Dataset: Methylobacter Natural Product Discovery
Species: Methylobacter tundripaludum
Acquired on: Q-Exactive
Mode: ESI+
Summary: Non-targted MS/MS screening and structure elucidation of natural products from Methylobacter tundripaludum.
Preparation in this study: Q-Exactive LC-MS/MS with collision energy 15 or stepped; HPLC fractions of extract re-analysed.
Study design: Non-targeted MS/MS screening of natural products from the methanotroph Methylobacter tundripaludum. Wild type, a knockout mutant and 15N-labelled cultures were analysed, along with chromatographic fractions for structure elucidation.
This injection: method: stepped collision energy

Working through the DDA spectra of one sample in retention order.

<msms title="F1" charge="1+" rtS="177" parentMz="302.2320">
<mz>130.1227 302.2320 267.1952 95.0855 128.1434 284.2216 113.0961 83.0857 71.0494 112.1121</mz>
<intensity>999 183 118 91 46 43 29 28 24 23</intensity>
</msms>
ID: Likely formula C16H31NO4 ([M+H]+, ion C16H32NO4+). Class: Fatty Acyls.
Annotated peaks: m/z 302.2320 precursor; m/z 284.2216 C16H30NO3+ (loss of H2O); m/z 267.1952 C16H27O3+ (loss of H2O + NH3); m/z 130.1227 C7H16NO+; m/z 128.1434 C8H18N+; m/z 95.0855 C7H11+

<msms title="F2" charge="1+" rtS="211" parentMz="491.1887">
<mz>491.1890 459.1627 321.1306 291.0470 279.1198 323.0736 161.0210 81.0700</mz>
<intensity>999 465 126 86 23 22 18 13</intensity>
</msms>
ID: Likely formula C23H32O10 ([M+Na]+, ion C23H32NaO10+).
Annotated peaks: m/z 491.1890 precursor; m/z 459.1627 C22H28NaO9+ (loss of CH4O); m/z 323.0736 C13H16NaO8+; m/z 321.1306 C15H22NaO6+; m/z 291.0470 C12H12NaO7+; m/z 279.1198 C13H20NaO5+

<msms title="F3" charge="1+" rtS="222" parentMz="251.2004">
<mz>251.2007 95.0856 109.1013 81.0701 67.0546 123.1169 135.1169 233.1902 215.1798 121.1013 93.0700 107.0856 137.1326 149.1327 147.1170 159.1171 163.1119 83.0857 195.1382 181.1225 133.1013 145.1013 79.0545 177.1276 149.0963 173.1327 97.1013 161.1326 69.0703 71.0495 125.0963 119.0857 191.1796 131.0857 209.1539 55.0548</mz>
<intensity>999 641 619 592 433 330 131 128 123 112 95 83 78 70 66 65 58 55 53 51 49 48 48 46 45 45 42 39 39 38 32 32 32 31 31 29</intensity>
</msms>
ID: The ion is C16H27O2+. Class: Fatty Acyls.
Annotated peaks: m/z 251.2007 precursor; m/z 233.1902 C16H25O+ (loss of H2O); m/z 215.1798 C16H23+ (loss of 2 H2O); m/z 209.1539 C13H21O2+ (loss of C3H6); m/z 195.1382 C12H19O2+ (loss of C4H8); m/z 191.1796 C14H23+ (loss of C2H4O2); m/z 181.1225 C11H17O2+ (loss of C5H10); m/z 177.1276 C12H17O+ (loss of C4H10O); m/z 173.1327 C13H17+ (loss of C3H10O2); m/z 163.1119 C11H15O+ (loss of C5H12O); m/z 161.1326 C12H17+ (loss of C4H10O2); m/z 149.1327 C11H17+; m/z 149.0963 C10H13O+; m/z 147.1170 C11H15+; m/z 137.1326 C10H17+; m/z 135.1169 C10H15+; m/z 133.1013 C10H13+; m/z 131.0857 C10H11+; m/z 125.0963 C8H13O+; m/z 123.1169 C9H15+; m/z 121.1013 C9H13+; m/z 119.0857 C9H11+; m/z 109.1013 C8H13+; m/z 107.0856 C8H11+; m/z 97.1013 C7H13+; m/z 95.0856 C7H11+; m/z 93.0700 C7H9+; m/z 83.0857 C6H11+; m/z 81.0701 C6H9+; m/z 79.0545 C6H7+; m/z 71.0495 C4H7O+; m/z 69.0703 C5H9+; m/z 67.0546 C5H7+; m/z 55.0548 C4H7+

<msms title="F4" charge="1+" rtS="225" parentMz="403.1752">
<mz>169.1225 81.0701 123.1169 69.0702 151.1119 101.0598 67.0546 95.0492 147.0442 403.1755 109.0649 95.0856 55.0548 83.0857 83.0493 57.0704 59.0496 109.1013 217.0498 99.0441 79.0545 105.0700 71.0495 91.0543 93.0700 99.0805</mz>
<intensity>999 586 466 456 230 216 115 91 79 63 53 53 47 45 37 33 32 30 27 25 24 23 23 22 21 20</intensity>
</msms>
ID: Likely formula C22H26O7 ([M+H]+, ion C22H27O7+).
Annotated peaks: m/z 403.1755 precursor; m/z 169.1225 C10H17O2+; m/z 151.1119 C10H15O+; m/z 147.0442 C9H7O2+; m/z 123.1169 C9H15+; m/z 109.0649 C7H9O+; m/z 101.0598 C5H9O2+; m/z 95.0856 C7H11+; m/z 95.0492 C6H7O+; m/z 83.0857 C6H11+; m/z 81.0701 C6H9+; m/z 69.0702 C5H9+; m/z 67.0546 C5H7+; m/z 55.0548 C4H7+

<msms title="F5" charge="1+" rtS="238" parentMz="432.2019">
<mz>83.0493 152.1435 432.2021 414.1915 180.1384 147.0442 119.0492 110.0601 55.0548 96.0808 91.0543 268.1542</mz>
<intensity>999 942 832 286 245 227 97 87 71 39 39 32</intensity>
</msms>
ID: Precursor ion composition C23H30NO7+; no structure assigned.
Annotated peaks: m/z 432.2021 precursor; m/z 414.1915 C23H28NO6+ (loss of H2O); m/z 180.1384 C11H18NO+; m/z 152.1435 C10H18N+; m/z 147.0442 C9H7O2+; m/z 119.0492 C8H7O+; m/z 110.0601 C6H8NO+; m/z 83.0493 C5H7O+; m/z 55.0548 C4H7+

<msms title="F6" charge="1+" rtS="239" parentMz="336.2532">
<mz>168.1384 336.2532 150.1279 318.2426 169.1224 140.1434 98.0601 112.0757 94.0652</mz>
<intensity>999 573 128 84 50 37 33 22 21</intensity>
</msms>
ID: The ion is C20H34NO3+.
Annotated peaks: m/z 336.2532 precursor; m/z 318.2426 C20H32NO2+ (loss of H2O); m/z 169.1224 C10H17O2+; m/z 168.1384 C10H18NO+; m/z 150.1279 C10H16N+

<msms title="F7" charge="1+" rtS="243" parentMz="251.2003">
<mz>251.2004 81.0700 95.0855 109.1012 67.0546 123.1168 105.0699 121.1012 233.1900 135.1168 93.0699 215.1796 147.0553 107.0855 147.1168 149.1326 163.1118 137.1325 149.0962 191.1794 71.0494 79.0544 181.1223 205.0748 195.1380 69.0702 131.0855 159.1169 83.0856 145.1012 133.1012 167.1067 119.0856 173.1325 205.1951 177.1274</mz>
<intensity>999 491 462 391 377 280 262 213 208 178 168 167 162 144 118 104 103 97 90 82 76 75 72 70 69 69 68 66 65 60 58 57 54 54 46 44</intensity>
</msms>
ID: The ion is C16H27O2+. Class: Fatty Acyls.
Annotated peaks: m/z 251.2004 precursor; m/z 233.1900 C16H25O+ (loss of H2O); m/z 215.1796 C16H23+ (loss of 2 H2O); m/z 205.1951 C15H25+ (loss of CH2O2); m/z 195.1380 C12H19O2+ (loss of C4H8); m/z 191.1794 C14H23+ (loss of C2H4O2); m/z 181.1223 C11H17O2+ (loss of C5H10); m/z 177.1274 C12H17O+ (loss of C4H10O); m/z 173.1325 C13H17+ (loss of C3H10O2); m/z 167.1067 C10H15O2+ (loss of C6H12); m/z 163.1118 C11H15O+ (loss of C5H12O); m/z 149.1326 C11H17+; m/z 149.0962 C10H13O+; m/z 147.1168 C11H15+; m/z 137.1325 C10H17+; m/z 135.1168 C10H15+; m/z 133.1012 C10H13+; m/z 131.0855 C10H11+; m/z 123.1168 C9H15+; m/z 121.1012 C9H13+; m/z 119.0856 C9H11+; m/z 109.1012 C8H13+; m/z 107.0855 C8H11+; m/z 105.0699 C8H9+; m/z 95.0855 C7H11+; m/z 93.0699 C7H9+; m/z 83.0856 C6H11+; m/z 81.0700 C6H9+; m/z 79.0544 C6H7+; m/z 71.0494 C4H7O+; m/z 69.0702 C5H9+; m/z 67.0546 C5H7+

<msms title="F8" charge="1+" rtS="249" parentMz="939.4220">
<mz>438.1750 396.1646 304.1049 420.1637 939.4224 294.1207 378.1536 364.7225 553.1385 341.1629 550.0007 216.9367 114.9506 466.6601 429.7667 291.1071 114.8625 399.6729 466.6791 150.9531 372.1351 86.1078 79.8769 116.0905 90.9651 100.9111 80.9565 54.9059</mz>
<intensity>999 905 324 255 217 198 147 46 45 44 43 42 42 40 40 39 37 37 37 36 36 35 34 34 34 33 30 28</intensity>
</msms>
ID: No annotation.
